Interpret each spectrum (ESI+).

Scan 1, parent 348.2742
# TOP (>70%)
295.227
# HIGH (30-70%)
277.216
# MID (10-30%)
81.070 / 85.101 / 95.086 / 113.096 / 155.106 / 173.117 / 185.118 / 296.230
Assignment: Ion C18H38NO5+, likely [M+NH4]+ of C18H34O5; structure open. Elutes at 4.1 min.

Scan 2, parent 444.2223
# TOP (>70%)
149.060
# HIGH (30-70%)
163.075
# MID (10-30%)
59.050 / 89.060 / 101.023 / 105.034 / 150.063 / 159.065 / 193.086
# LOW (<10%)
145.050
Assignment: Ion C21H34NO9+, likely [M+NH4]+ of C21H30O9; structure open. Class: Benzene and substituted derivatives. Elutes at 4.2 min.

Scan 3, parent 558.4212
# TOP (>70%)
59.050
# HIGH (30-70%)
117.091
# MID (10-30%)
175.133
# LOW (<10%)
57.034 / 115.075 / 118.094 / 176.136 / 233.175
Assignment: Best structure, with high confidence: PPG (9), CC(O)COC(C)COC(C)COC(C)COC(C)COC(C)COC(C)COC(C)COC(C)CO (C27H56O10, [M+NH4]+). Class: Organooxygen compounds. Elutes at 4.2 min.
Structure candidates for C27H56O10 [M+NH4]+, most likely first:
  PPG (9), CC(O)COC(C)COC(C)COC(C)COC(C)COC(C)COC(C)COC(C)COC(C)CO, p=0.97
  not listed, p=0.03

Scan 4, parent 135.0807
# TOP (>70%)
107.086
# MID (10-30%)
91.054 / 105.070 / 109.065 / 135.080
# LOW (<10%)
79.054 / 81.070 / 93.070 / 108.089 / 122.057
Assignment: Ion C9H11O+, likely [M+H]+ of C9H10O; structure open. Class: Benzene and substituted derivatives. Elutes at 4.2 min.
Structure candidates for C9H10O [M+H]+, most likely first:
  3,4-Dimethylbenzaldehyde, Cc1ccc(C=O)cc1C, p=0.15
  2,4-Dimethylbenzaldehyde, Cc1ccc(C=O)c(C)c1, p=0.07
  3,5-Dimethylbenzaldehyde, Cc1cc(C)cc(C=O)c1, p=0.04
  not listed, p=0.74

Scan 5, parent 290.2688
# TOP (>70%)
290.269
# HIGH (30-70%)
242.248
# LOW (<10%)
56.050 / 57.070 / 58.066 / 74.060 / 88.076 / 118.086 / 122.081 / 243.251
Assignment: Composition C16H36NO3+; not identified further. Class: Organonitrogen compounds. Elutes at 4.3 min.

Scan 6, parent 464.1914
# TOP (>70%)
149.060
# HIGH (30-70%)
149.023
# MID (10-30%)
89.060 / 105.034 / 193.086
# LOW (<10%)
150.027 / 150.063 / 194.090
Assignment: Ion C23H30NO9+, likely [M+NH4]+ of C23H26O9; structure open. Class: Benzene and substituted derivatives. Elutes at 4.3 min.
Structure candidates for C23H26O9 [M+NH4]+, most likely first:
  O=C(OCCOCCOC(=O)c1ccccc1C(=O)OCCOCCO)c1ccccc1 (in silico), p=0.23
  not listed, p=0.77

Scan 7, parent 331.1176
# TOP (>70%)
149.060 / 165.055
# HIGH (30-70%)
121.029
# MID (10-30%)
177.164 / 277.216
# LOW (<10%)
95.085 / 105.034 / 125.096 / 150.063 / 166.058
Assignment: Ion C18H19O6+, likely [M+H]+ of C18H18O6; structure open. Class: Benzene and substituted derivatives. Elutes at 4.4 min.
Structure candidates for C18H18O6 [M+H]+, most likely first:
  O=C(OCCOCCOC(=O)c1ccc(O)cc1)c1ccccc1 (in silico), p=0.15
  O=C(OCCOCCOC(=O)c1ccccc1O)c1ccccc1 (in silico), p=0.03
  not listed, p=0.82

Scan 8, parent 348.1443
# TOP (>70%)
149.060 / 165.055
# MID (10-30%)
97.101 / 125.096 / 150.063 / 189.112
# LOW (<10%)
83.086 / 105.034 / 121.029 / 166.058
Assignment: Ion C18H22NO6+, likely [M+NH4]+ of C18H18O6; structure open. Class: Benzene and substituted derivatives. Elutes at 4.4 min.
Structure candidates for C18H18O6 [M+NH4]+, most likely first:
  O=C(OCCOCCOC(=O)c1ccc(O)cc1)c1ccccc1 (in silico), p=0.06
  O=C(OCCOCCOC(=O)c1ccccc1O)c1ccccc1 (in silico), p=0.04
  not listed, p=0.90

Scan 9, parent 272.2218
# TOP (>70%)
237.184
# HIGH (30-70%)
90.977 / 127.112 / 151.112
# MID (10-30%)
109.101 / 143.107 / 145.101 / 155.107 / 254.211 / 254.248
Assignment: Composition C15H30NO3+; not identified further. Elutes at 4.4 min.

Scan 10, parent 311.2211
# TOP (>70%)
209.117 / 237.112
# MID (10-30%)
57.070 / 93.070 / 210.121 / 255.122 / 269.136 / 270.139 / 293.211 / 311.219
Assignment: Composition C18H31O4+; not identified further. Elutes at 4.5 min.

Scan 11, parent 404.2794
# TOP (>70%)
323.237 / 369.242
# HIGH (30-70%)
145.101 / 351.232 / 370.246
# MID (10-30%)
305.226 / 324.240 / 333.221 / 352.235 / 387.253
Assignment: Composition C24H38NO4+; not identified further. Class: Steroids and steroid derivatives. Elutes at 4.6 min.

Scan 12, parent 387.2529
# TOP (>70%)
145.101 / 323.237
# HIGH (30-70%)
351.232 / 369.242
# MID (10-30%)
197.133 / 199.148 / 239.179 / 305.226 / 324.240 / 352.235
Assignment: Composition C24H35O4+; not identified further. Class: Steroids and steroid derivatives. Elutes at 4.6 min.

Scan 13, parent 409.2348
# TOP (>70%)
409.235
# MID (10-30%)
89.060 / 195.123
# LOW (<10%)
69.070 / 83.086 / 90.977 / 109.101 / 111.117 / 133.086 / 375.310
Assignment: Composition C24H34NaO4+; not identified further. Another ion of the same compound would help confirm this. Elutes at 4.6 min.

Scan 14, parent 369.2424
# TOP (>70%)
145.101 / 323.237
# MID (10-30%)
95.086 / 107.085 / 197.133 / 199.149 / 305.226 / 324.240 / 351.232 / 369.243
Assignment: Composition C24H33O3+; not identified further. Possibly an in-source product of scan 11. Elutes at 4.6 min.

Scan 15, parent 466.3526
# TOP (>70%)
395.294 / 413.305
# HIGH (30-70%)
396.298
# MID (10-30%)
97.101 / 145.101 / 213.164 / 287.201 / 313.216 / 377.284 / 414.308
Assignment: Ion C27H48NO5+, likely [M+NH4]+ of C27H44O5; structure open. Class: Steroids and steroid derivatives. Elutes at 4.7 min.

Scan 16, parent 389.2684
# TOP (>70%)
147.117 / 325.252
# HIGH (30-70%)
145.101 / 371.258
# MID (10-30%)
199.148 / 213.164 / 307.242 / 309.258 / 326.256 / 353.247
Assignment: Composition C24H37O4+; not identified further. Class: Steroids and steroid derivatives. Elutes at 4.8 min.

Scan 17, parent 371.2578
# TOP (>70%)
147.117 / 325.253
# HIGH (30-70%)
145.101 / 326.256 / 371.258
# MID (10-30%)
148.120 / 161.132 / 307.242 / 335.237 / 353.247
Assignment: Composition C24H35O3+; not identified further. Class: Steroids and steroid derivatives. Elutes at 4.8 min.
Structure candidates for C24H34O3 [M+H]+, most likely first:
  CC(CCC(=O)O)C1CCC2C3C=CC4C=CCCC4(C)C3CC(=O)C12C (in silico), p=0.10
  3-Oxo-5beta-chola-8(14),11-dien-24-oic Acid, CC(CCC(=O)O)C1CCC2=C3CCC4CC(=O)CCC4(C)C3C=CC21C, p=0.04
  not listed, p=0.86

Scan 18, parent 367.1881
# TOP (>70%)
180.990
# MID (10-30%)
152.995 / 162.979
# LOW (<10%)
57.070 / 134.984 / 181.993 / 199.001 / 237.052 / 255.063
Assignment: Ion C16H32O7P+, likely [M+H]+ of C16H31O7P; structure open. Class: Organic phosphonic acids and derivatives. Elutes at 4.8 min.
Structure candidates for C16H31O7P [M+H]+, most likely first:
  CCCCOC(=O)CC(C(=O)O)P(=O)(OCCCC)OCCCC (in silico), p=0.07
  CCCCOC(=O)CC(C(=O)OCCCC)P(=O)(OCC)OCC (in silico), p=0.05
  not listed, p=0.88

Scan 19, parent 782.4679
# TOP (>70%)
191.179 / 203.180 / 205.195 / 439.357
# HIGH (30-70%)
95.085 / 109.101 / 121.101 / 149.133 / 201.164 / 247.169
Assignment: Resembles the [M+NH4]+ spectrum of Zingibroside R1 (CC1(C)CCC2(C(=O)O)CCC3(C)C(=CCC4C5(C)CCC(OC6OC(C(=O)O)C(O)C(O)C6OC6OC(CO)C(O)C(O)C6O)C(C)(C)C5CCC43C)C2C1, m/z 812.4791); the precursor differs by -CH2O. Ion C41H68NO13+, neutral C41H64O13. Treat the relationship as a lead only. Elutes at 4.8 min.

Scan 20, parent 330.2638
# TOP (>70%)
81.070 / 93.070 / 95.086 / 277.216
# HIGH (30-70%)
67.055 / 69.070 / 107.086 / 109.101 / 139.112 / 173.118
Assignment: Ion C18H36NO4+, likely [M+NH4]+ of C18H32O4; structure open. Class: Fatty Acyls. Elutes at 4.8 min.

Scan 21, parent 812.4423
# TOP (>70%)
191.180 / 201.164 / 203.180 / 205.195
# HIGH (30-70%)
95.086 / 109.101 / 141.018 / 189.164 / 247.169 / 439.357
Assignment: Ion C41H66NO15+, likely [M+NH4]+ of C41H62O15; structure open. Class: Prenol lipids. Elutes at 4.9 min.
Structure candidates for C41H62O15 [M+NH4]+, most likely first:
  Betavulgaroside IV, CC1(C)CCC2(C(=O)O)CCC3(C)C(=CCC4C5(C)CCC(OC6OC(C(=O)O)C(O)C(OC(OCC(=O)O)C(O)C(=O)O)C6O)C(C)(C)C5CCC43C)C2C1, p=0.43
  CC1C(OC2OC(C(=O)O)C(O)C(O)C2OC2OC(C(=O)O)C(O)C(O)C2O)CCC2(C)C1CCC1(C)C2CC=C2C3CC(C)(C(=O)O)CCC3(C)CCC21C, p=0.07
  not listed, p=0.50

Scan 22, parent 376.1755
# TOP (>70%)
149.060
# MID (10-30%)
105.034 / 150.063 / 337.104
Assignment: Best structure, with high confidence: Triethylene glycol dibenzoate, O=C(OCCOCCOCCOC(=O)c1ccccc1)c1ccccc1 (C20H22O6, [M+NH4]+). Class: Benzene and substituted derivatives. Elutes at 5.1 min.
Structure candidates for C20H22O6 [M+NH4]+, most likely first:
  Triethylene glycol dibenzoate, O=C(OCCOCCOCCOC(=O)c1ccccc1)c1ccccc1, p=0.90
  not listed, p=0.10

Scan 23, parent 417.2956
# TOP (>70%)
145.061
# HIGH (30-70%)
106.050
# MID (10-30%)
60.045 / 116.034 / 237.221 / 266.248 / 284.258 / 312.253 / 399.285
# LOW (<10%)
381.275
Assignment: Ion C21H41N2O6+, likely [M+H]+ of C21H40N2O6; structure open. Class: Carboxylic acids and derivatives. Elutes at 5.1 min.
Structure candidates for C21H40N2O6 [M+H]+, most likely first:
  CCCCCCCCCCCCCC(O)CC(=O)NCC(=O)NC(CO)C(=O)O (in silico), p=0.15
  CC(C)CCCCCCCCCCC(O)CC(=O)NCC(=O)NC(CO)C(=O)O (in silico), p=0.06
  not listed, p=0.79

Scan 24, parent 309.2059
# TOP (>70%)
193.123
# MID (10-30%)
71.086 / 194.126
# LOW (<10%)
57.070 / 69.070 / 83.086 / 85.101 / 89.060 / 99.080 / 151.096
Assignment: Composition C18H29O4+; not identified further. Elutes at 5.3 min.

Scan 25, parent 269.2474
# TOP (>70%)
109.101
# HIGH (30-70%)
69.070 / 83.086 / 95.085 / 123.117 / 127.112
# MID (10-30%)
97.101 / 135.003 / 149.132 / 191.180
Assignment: Ion C17H33O2+, likely [M+H]+ of C17H32O2; structure open. Elutes at 5.7 min.
Structure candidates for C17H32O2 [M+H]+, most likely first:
  CC(O)CC1C(C)(O)CCC2C(C)(C)CCCC21C, p=0.16
  not listed, p=0.84

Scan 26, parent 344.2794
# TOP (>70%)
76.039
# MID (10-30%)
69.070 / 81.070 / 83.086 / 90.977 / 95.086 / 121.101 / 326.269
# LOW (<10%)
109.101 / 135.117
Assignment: Composition C19H38NO4+; not identified further. Class: Carboxylic acids and derivatives. Elutes at 5.8 min.

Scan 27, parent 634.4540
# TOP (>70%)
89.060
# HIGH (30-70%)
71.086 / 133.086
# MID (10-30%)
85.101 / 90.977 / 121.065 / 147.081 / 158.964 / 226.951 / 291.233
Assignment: [M+NH4]+ of C33H60O10. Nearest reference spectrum Nonoxynol-9, CCCCCCCCCc1ccc(OCCOCCOCCOCCOCCOCCOCCOCCOCCO)cc1; the fit is partial, so an isomer is as likely. Belongs to Benzenoids / Phenol ethers. Elutes at 5.8 min.

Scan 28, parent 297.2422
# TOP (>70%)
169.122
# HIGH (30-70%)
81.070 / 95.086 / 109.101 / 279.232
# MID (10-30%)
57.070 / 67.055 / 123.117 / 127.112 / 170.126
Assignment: Composition C18H33O3+; not identified further. Elutes at 5.8 min.

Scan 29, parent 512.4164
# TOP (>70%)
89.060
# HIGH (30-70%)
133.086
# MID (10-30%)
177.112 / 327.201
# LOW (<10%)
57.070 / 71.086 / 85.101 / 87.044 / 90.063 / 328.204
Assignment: Ion C26H58NO8+, likely [M+NH4]+ of C26H54O8; structure open. Class: Organooxygen compounds. Elutes at 5.9 min.
Structure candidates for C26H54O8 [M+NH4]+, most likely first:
  Dodecylheptaglycol, CCCCCCCCCCCCOCCOCCOCCOCCOCCOCCOCCO, p=0.30
  CCCCCCCCCCC(C)OCCOCCOCCOCCOCCOCCOCCO (in silico), p=0.05
  not listed, p=0.65

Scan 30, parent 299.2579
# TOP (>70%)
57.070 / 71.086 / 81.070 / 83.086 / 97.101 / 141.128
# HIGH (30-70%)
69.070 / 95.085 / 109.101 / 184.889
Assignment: Composition C18H35O3+; not identified further. Class: Fatty Acyls. Elutes at 6.1 min.

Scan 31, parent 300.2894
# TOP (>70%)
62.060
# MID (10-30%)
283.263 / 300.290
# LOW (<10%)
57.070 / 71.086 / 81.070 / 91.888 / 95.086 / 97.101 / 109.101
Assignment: [M+H]+ of NAE 16:0, C18H37NO2 (rule-based lipid annotation). Elutes at 6.2 min.

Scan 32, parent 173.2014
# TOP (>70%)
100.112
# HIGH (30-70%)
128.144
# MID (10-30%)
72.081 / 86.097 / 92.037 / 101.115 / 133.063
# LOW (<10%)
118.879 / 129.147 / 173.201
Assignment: Ion C10H25N2+, likely [M+H]+ of C10H24N2; structure open. Class: Organonitrogen compounds. Elutes at 6.4 min.

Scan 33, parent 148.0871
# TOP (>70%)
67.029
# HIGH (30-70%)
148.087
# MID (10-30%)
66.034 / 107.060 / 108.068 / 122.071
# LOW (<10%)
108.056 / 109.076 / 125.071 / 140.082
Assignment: Composition C8H10N3+; not identified further. Elutes at 7.2 min.

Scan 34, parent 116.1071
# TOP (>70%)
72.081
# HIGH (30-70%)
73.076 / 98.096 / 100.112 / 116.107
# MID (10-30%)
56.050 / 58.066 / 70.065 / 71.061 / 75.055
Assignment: Composition C6H14NO+; not identified further. Elutes at 7.6 min.

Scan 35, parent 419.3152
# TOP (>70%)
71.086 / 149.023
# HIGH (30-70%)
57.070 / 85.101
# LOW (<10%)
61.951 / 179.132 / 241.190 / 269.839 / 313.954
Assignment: C26H43O4+ fits the precursor and fragments; [M+H]+ of C26H42O4. Structure not assigned. Elutes at 7.7 min.

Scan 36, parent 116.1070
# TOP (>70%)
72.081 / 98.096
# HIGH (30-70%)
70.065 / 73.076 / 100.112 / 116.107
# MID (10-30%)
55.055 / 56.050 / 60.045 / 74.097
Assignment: Composition C6H14NO+; not identified further. Elutes at 7.9 min.

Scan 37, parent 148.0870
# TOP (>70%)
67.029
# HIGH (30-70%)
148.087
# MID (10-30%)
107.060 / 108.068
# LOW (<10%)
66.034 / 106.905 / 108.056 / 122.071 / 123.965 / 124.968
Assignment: Composition C8H10N3+; not identified further. Elutes at 8.2 min.

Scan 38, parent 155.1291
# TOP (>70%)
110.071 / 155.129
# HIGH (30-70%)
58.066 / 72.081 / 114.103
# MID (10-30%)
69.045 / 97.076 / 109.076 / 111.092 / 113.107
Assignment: Composition C7H15N4+; not identified further. Elutes at 8.2 min.

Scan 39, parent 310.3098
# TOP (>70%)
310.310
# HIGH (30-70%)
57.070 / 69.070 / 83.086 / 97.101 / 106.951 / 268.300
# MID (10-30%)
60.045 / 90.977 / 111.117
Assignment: Composition C20H40NO+; not identified further. Elutes at 8.2 min.
Structure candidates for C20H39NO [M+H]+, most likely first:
  N-[(Z)-octadec-9-enyl]acetamide, CCCCCCCCC=CCCCCCCCCNC(C)=O, p=0.30
  not listed, p=0.70

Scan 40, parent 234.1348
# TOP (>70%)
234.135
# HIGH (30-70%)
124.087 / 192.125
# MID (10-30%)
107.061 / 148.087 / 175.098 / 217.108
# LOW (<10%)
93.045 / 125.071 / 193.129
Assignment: Composition C11H16N5O+; not identified further. Elutes at 8.2 min.

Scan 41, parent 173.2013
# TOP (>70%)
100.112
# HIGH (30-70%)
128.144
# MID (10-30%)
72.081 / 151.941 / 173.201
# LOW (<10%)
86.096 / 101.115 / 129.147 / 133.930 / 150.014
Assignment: Ion C10H25N2+, likely [M+H]+ of C10H24N2; structure open. Class: Organonitrogen compounds. Elutes at 8.3 min.

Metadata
Organism: Homo sapiens
MS platform: Q Exactive
Sample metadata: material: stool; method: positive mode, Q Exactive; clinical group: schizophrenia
Data set: Schizophrenia and aging study
Keywords: Metabolomics, Stool, LC/MS
Repository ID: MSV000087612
